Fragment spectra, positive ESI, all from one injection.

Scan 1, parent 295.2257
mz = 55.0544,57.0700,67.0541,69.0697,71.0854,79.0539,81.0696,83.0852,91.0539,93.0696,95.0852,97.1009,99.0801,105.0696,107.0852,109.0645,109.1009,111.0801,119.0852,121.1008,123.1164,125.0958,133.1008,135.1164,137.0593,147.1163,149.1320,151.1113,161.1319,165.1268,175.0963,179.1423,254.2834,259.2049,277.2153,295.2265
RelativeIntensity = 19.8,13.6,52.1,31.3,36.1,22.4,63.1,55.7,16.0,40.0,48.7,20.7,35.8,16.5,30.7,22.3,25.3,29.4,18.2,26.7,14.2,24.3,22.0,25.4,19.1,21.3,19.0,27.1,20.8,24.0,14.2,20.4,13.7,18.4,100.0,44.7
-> Composition C18H31O3+; not identified further. RT 5.9 min.
Fragment ions: 295.2265: C18H31O3+ (precursor); 277.2153: C18H29O2+ (H2O lost); 259.2049: C18H27O+ (2 H2O lost); 179.1423: C12H19O+; 165.1268: C11H17O+; 161.1319: C12H17+; 151.1113: C10H15O+; 149.1320: C11H17+; 137.0593: C8H9O2+; 135.1164: C10H15+; 125.0958: C8H13O+; 123.1164: C9H15+; 119.0852: C9H11+; 111.0801: C7H11O+; 109.1009: C8H13+; 109.0645: C7H9O+; 107.0852: C8H11+; 105.0696: C8H9+; 99.0801: C6H11O+; 97.1009: C7H13+; 95.0852: C7H11+; 93.0696: C7H9+; 91.0539: C7H7+; 83.0852: C6H11+; 81.0696: C6H9+; 79.0539: C6H7+; 71.0854: C5H11+; 69.0697: C5H9+; 67.0541: C5H7+; 57.0700: C4H9+; 55.0544: C4H7+

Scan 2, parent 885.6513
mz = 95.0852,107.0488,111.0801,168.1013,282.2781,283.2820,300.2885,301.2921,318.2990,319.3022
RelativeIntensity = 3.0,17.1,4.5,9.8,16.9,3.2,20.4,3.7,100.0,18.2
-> No annotation. RT 5.9 min.

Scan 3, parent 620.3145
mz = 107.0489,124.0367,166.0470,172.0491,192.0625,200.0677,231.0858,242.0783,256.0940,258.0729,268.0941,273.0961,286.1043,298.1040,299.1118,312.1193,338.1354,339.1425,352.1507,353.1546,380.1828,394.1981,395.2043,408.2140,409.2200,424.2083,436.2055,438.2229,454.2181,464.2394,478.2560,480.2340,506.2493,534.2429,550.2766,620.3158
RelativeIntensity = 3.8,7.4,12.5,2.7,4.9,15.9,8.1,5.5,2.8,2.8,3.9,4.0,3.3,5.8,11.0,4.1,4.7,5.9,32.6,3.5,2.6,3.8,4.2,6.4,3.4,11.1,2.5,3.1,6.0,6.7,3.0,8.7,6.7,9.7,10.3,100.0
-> No annotation. RT 5.9 min.

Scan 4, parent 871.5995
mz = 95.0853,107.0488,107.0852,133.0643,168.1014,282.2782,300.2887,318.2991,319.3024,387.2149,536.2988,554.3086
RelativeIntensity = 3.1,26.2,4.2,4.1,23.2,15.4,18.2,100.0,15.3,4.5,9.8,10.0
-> No annotation. RT 6.0 min.

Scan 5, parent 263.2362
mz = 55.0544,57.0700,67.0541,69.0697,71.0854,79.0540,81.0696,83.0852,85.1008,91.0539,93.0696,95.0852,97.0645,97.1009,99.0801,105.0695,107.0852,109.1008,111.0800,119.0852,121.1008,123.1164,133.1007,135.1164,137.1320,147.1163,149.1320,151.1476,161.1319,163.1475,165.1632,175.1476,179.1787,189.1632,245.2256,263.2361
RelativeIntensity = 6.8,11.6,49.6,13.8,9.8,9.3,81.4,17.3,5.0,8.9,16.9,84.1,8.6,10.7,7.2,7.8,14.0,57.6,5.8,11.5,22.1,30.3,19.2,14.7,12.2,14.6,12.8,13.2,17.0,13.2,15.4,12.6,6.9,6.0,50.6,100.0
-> Composition C18H31O+; not identified further. RT 6.0 min.
Fragment ions: 263.2361: C18H31O+ (precursor); 245.2256: C18H29+ (H2O lost); 189.1632: C14H21+ (C4H10O lost); 179.1787: C13H23+ (C5H8O lost); 175.1476: C13H19+ (C5H12O lost); 165.1632: C12H21+ (C6H10O lost); 163.1475: C12H19+; 161.1319: C12H17+; 151.1476: C11H19+; 149.1320: C11H17+; 137.1320: C10H17+; 135.1164: C10H15+; 123.1164: C9H15+; 119.0852: C9H11+; 111.0800: C7H11O+; 109.1008: C8H13+; 107.0852: C8H11+; 105.0695: C8H9+; 99.0801: C6H11O+; 97.1009: C7H13+; 97.0645: C6H9O+; 95.0852: C7H11+; 93.0696: C7H9+; 91.0539: C7H7+; 85.1008: C6H13+; 83.0852: C6H11+; 81.0696: C6H9+; 79.0540: C6H7+; 71.0854: C5H11+; 69.0697: C5H9+; 67.0541: C5H7+; 57.0700: C4H9+; 55.0544: C4H7+

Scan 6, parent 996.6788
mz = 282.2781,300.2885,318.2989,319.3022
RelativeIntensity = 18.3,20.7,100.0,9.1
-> Unknown. RT 6.0 min.

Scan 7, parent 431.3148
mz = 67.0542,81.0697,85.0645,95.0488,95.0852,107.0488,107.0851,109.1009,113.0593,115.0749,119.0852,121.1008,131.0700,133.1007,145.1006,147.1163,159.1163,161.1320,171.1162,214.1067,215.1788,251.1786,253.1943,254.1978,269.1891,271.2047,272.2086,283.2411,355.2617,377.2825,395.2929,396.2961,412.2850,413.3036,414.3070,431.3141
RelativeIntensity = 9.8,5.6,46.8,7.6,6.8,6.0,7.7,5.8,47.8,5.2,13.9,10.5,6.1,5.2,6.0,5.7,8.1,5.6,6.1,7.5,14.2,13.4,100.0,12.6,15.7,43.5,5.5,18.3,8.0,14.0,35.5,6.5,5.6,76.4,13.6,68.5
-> Ion formula probably C27H43O4+. Likely class: Steroids and steroid derivatives. RT 6.1 min.
Fragment ions: 431.3141: C27H43O4+ (precursor); 413.3036: C27H41O3+ (H2O lost); 395.2929: C27H39O2+ (2 H2O lost); 377.2825: C27H37O+ (3 H2O lost); 355.2617: C24H35O2+ (C3H8O2 lost); 283.2411: C21H31+; 271.2047: C19H27O+; 269.1891: C19H25O+; 253.1943: C19H25+; 215.1788: C16H23+; 171.1162: C13H15+; 161.1320: C12H17+; 159.1163: C12H15+; 145.1006: C11H13+; 131.0700: C6H11O3+; 119.0852: C9H11+; 115.0749: C6H11O2+; 113.0593: C6H9O2+; 109.1009: C8H13+; 107.0851: C8H11+; 107.0488: C7H7O+; 95.0852: C7H11+; 95.0488: C6H7O+; 85.0645: C5H9O+; 81.0697: C6H9+; 67.0542: C5H7+

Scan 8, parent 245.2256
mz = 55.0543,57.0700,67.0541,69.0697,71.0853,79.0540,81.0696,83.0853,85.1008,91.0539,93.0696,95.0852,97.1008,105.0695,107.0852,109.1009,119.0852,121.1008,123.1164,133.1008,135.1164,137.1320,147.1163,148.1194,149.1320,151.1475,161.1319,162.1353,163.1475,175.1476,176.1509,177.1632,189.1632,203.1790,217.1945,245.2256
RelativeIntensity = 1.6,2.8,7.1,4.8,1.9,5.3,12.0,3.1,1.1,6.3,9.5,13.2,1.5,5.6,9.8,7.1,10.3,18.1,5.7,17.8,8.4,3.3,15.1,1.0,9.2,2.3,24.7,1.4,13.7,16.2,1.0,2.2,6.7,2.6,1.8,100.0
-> Composition C18H29+; not identified further. RT 6.1 min.
Fragment ions: 245.2256: C18H29+ (precursor); 217.1945: C16H25+ (C2H4 lost); 203.1790: C15H23+ (C3H6 lost); 189.1632: C14H21+ (C4H8 lost); 177.1632: C13H21+ (C5H8 lost); 175.1476: C13H19+ (C5H10 lost); 163.1475: C12H19+ (C6H10 lost); 161.1319: C12H17+ (C6H12 lost); 151.1475: C11H19+ (C7H10 lost); 149.1320: C11H17+ (C7H12 lost); 137.1320: C10H17+; 135.1164: C10H15+; 123.1164: C9H15+; 119.0852: C9H11+; 109.1009: C8H13+; 107.0852: C8H11+; 105.0695: C8H9+; 97.1008: C7H13+; 95.0852: C7H11+; 93.0696: C7H9+; 91.0539: C7H7+; 85.1008: C6H13+; 83.0853: C6H11+; 81.0696: C6H9+; 79.0540: C6H7+; 71.0853: C5H11+; 69.0697: C5H9+; 67.0541: C5H7+; 57.0700: C4H9+; 55.0543: C4H7+

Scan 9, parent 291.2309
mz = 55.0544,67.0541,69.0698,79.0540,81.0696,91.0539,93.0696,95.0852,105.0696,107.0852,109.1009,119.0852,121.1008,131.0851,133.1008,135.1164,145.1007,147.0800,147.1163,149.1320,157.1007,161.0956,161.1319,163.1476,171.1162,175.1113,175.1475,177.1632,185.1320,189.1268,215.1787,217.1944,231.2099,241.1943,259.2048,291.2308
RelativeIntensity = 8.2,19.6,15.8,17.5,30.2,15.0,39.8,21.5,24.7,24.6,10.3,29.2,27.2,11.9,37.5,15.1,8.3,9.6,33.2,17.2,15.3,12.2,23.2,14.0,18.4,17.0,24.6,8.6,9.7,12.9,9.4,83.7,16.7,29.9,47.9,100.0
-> Composition C19H31O2+; not identified further. RT 6.1 min.
Fragment ions: 291.2308: C19H31O2+ (precursor); 259.2048: C18H27O+ (CH4O lost); 241.1943: C18H25+ (CH6O2 lost); 231.2099: C17H27+ (C2H4O2 lost); 217.1944: C16H25+ (C3H6O2 lost); 215.1787: C16H23+ (C3H8O2 lost); 189.1268: C13H17O+; 177.1632: C13H21+; 175.1475: C13H19+; 175.1113: C12H15O+; 163.1476: C12H19+; 161.1319: C12H17+; 161.0956: C11H13O+; 157.1007: C12H13+; 149.1320: C11H17+; 147.0800: C10H11O+; 145.1007: C11H13+; 135.1164: C10H15+; 131.0851: C10H11+; 119.0852: C9H11+; 109.1009: C8H13+; 107.0852: C8H11+; 105.0696: C8H9+; 95.0852: C7H11+; 93.0696: C7H9+; 91.0539: C7H7+; 81.0696: C6H9+; 79.0540: C6H7+; 69.0698: C5H9+; 67.0541: C5H7+; 55.0544: C4H7+

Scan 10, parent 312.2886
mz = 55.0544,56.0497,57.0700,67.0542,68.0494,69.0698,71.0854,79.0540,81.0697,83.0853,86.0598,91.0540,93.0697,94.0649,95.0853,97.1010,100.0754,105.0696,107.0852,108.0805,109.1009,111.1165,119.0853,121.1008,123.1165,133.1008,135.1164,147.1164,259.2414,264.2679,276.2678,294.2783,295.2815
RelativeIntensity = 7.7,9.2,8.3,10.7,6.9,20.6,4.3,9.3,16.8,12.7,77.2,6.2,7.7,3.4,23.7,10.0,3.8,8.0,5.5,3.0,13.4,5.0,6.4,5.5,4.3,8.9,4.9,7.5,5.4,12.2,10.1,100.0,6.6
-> Composition C19H38NO2+; not identified further. RT 6.1 min.
Fragment ions: 294.2783: C19H36NO+ (H2O lost); 276.2678: C19H34N+ (2 H2O lost); 264.2679: C18H34N+ (CH4O2 lost); 259.2414: C19H31+ (2 H2O + NH3 lost); 135.1164: C10H15+; 123.1165: C9H15+; 119.0853: C9H11+; 111.1165: C8H15+; 109.1009: C8H13+; 107.0852: C8H11+; 105.0696: C8H9+; 97.1010: C7H13+; 95.0853: C7H11+; 93.0697: C7H9+; 91.0540: C7H7+; 86.0598: C4H8NO+; 83.0853: C6H11+; 81.0697: C6H9+; 79.0540: C6H7+; 71.0854: C5H11+; 69.0698: C5H9+; 68.0494: C4H6N+; 67.0542: C5H7+; 57.0700: C4H9+; 56.0497: C3H6N+; 55.0544: C4H7+

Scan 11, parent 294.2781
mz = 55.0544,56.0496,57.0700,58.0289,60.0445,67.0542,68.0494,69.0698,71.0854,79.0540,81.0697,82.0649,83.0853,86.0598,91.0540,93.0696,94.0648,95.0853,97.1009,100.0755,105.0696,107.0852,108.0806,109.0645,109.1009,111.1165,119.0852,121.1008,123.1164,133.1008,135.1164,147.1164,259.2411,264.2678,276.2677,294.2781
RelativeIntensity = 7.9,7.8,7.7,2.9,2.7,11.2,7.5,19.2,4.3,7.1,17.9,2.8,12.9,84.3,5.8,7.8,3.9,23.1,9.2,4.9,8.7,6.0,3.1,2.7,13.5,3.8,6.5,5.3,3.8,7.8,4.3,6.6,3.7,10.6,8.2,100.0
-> Composition C19H36NO+; not identified further. RT 6.1 min.
Fragment ions: 294.2781: C19H36NO+ (precursor); 276.2677: C19H34N+ (H2O lost); 264.2678: C18H34N+ (CH2O lost); 259.2411: C19H31+ (H2O + NH3 lost); 135.1164: C10H15+; 123.1164: C9H15+; 119.0852: C9H11+; 111.1165: C8H15+; 109.1009: C8H13+; 107.0852: C8H11+; 105.0696: C8H9+; 100.0755: C5H10NO+; 97.1009: C7H13+; 95.0853: C7H11+; 94.0648: C6H8N+; 93.0696: C7H9+; 91.0540: C7H7+; 86.0598: C4H8NO+; 83.0853: C6H11+; 81.0697: C6H9+; 79.0540: C6H7+; 71.0854: C5H11+; 69.0698: C5H9+; 68.0494: C4H6N+; 67.0542: C5H7+; 57.0700: C4H9+; 56.0496: C3H6N+; 55.0544: C4H7+

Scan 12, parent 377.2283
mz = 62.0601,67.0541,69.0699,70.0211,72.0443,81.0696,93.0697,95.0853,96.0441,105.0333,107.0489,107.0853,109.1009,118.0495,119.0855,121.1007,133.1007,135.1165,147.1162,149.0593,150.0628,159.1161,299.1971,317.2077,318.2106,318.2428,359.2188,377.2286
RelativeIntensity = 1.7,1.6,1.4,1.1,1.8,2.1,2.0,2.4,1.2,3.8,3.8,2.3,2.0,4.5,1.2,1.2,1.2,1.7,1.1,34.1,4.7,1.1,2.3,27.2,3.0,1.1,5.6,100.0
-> C20H34NaO5+; most likely C20H34O5 as [M+Na]+. No structure assigned. RT 6.1 min.
Fragment ions: 377.2286: C20H34NaO5+ (precursor); 359.2188: C20H32NaO4+ (H2O lost); 317.2077: C18H30NaO3+ (C2H4O2 lost); 299.1971: C18H28NaO2+ (C2H6O3 lost); 149.0593: C9H9O2+; 135.1165: C10H15+; 109.1009: C8H13+; 107.0853: C8H11+; 107.0489: C7H7O+; 105.0333: C7H5O+; 95.0853: C7H11+; 93.0697: C7H9+; 81.0696: C6H9+; 69.0699: C5H9+; 67.0541: C5H7+

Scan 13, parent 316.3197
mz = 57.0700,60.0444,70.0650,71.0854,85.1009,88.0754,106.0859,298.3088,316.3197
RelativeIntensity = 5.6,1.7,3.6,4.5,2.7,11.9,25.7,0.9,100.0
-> Composition C19H42NO2+; not identified further. RT 6.1 min.
Fragment ions: 316.3197: C19H42NO2+ (precursor); 85.1009: C6H13+; 71.0854: C5H11+; 57.0700: C4H9+

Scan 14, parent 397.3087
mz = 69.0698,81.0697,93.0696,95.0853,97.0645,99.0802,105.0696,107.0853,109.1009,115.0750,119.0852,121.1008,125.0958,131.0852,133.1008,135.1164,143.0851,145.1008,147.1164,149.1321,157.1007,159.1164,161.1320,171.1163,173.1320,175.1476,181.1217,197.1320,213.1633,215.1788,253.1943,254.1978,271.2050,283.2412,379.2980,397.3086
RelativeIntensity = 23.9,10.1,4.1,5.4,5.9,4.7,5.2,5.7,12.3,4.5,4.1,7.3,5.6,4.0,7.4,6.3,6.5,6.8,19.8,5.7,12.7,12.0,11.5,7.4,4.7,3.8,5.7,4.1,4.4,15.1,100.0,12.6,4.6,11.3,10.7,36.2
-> Composition C27H41O2+; not identified further. RT 6.1 min.
Fragment ions: 397.3086: C27H41O2+ (precursor); 379.2980: C27H39O+ (H2O lost); 283.2412: C21H31+; 271.2050: C19H27O+; 253.1943: C19H25+; 215.1788: C16H23+; 213.1633: C16H21+; 197.1320: C15H17+; 181.1217: C11H17O2+; 173.1320: C13H17+; 171.1163: C13H15+; 161.1320: C12H17+; 159.1164: C12H15+; 157.1007: C12H13+; 149.1321: C11H17+; 145.1008: C11H13+; 143.0851: C11H11+; 135.1164: C10H15+; 131.0852: C10H11+; 125.0958: C8H13O+; 119.0852: C9H11+; 115.0750: C6H11O2+; 109.1009: C8H13+; 107.0853: C8H11+; 105.0696: C8H9+; 99.0802: C6H11O+; 97.0645: C6H9O+; 95.0853: C7H11+; 93.0696: C7H9+; 81.0697: C6H9+; 69.0698: C5H9+

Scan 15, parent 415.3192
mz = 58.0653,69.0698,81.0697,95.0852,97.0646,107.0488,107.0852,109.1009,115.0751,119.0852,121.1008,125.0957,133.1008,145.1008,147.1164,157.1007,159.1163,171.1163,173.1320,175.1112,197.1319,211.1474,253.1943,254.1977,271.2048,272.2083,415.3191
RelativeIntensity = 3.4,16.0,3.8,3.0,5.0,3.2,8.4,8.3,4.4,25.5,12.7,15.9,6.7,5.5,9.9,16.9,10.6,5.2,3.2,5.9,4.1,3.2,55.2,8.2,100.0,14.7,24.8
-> Level 3: C27H42O3 | [M+H]+ | diosgenin or isomer | C12CC3OC4(CCC(C)CO4)C(C)C3C1(C)CCC1C2CC=C2CC(O)CCC21C. RT 6.1 min.
Fragment ions: 415.3191: C27H43O3+ (precursor); 271.2048: C19H27O+; 253.1943: C19H25+; 211.1474: C16H19+; 197.1319: C15H17+; 175.1112: C12H15O+; 173.1320: C13H17+; 171.1163: C13H15+; 159.1163: C12H15+; 157.1007: C12H13+; 145.1008: C11H13+; 119.0852: C9H11+; 109.1009: C8H13+; 107.0852: C8H11+; 95.0852: C7H11+; 81.0697: C6H9+

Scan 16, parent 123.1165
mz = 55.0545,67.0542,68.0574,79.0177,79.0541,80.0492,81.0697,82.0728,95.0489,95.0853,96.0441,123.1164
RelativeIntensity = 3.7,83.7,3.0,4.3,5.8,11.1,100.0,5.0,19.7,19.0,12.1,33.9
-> Composition C9H15+; not identified further. RT 6.2 min.
Fragment ions: 123.1164: C9H15+ (precursor); 95.0853: C7H11+ (C2H4 lost); 81.0697: C6H9+ (C3H6 lost); 79.0541: C6H7+ (C3H8 lost); 67.0542: C5H7+ (C4H8 lost)

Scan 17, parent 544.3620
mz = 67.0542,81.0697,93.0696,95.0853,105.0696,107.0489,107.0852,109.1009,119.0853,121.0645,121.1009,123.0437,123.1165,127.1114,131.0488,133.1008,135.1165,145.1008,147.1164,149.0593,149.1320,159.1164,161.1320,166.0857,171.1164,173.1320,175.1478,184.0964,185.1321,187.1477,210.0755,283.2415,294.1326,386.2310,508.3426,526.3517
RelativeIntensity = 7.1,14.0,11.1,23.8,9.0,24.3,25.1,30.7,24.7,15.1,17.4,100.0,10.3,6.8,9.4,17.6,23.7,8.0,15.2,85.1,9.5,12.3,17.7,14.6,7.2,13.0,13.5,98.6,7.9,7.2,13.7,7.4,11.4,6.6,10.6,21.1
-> Ion formula probably C32H50NO6+. RT 6.2 min.
Fragment ions: 526.3517: C32H48NO5+ (H2O lost); 508.3426: C32H46NO4+ (2 H2O lost); 386.2310: C23H32NO4+; 294.1326: C15H20NO5+; 283.2415: C21H31+; 210.0755: C10H12NO4+; 187.1477: C14H19+; 185.1321: C14H17+; 184.0964: C9H14NO3+; 175.1478: C13H19+; 173.1320: C13H17+; 171.1164: C13H15+; 166.0857: C9H12NO2+; 161.1320: C12H17+; 159.1164: C12H15+; 149.1320: C11H17+; 149.0593: C9H9O2+; 145.1008: C11H13+; 135.1165: C10H15+; 131.0488: C9H7O+; 127.1114: C8H15O+; 123.1165: C9H15+; 123.0437: C7H7O2+; 121.0645: C8H9O+; 119.0853: C9H11+; 109.1009: C8H13+; 107.0852: C8H11+; 107.0489: C7H7O+; 105.0696: C8H9+; 95.0853: C7H11+; 93.0696: C7H9+; 81.0697: C6H9+; 67.0542: C5H7+

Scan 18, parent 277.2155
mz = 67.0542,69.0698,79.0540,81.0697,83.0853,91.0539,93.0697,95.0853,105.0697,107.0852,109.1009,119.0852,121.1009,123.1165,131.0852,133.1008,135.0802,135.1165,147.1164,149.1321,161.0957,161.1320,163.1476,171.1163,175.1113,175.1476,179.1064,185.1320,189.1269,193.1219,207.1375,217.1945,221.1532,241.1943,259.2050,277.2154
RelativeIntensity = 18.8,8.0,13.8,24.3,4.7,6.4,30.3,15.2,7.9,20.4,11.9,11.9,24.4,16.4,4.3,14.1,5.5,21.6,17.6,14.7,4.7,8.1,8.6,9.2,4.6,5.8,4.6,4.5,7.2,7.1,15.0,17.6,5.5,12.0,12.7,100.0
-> Composition C18H29O2+; not identified further. May be an in-source fragment. RT 6.2 min.
Fragment ions: 277.2154: C18H29O2+ (precursor); 259.2050: C18H27O+ (H2O lost); 241.1943: C18H25+ (2 H2O lost); 221.1532: C14H21O2+ (C4H8 lost); 217.1945: C16H25+ (C2H4O2 lost); 207.1375: C13H19O2+ (C5H10 lost); 193.1219: C12H17O2+ (C6H12 lost); 189.1269: C13H17O+ (C5H12O lost); 179.1064: C11H15O2+ (C7H14 lost); 175.1476: C13H19+; 175.1113: C12H15O+; 163.1476: C12H19+; 161.1320: C12H17+; 161.0957: C11H13O+; 149.1321: C11H17+; 135.1165: C10H15+; 135.0802: C9H11O+; 131.0852: C10H11+; 123.1165: C9H15+; 119.0852: C9H11+; 109.1009: C8H13+; 107.0852: C8H11+; 105.0697: C8H9+; 95.0853: C7H11+; 93.0697: C7H9+; 91.0539: C7H7+; 83.0853: C6H11+; 81.0697: C6H9+; 79.0540: C6H7+; 69.0698: C5H9+; 67.0542: C5H7+

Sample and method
Organism or sample type: Alternaria
Mass spectrometer: Q Exactive
Time: 3 weeks
Method: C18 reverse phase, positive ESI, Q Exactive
Material: fungal culture extract
Extract: ethyl acetate
Project: Chemical and Genetic Fungal Diversity
Repository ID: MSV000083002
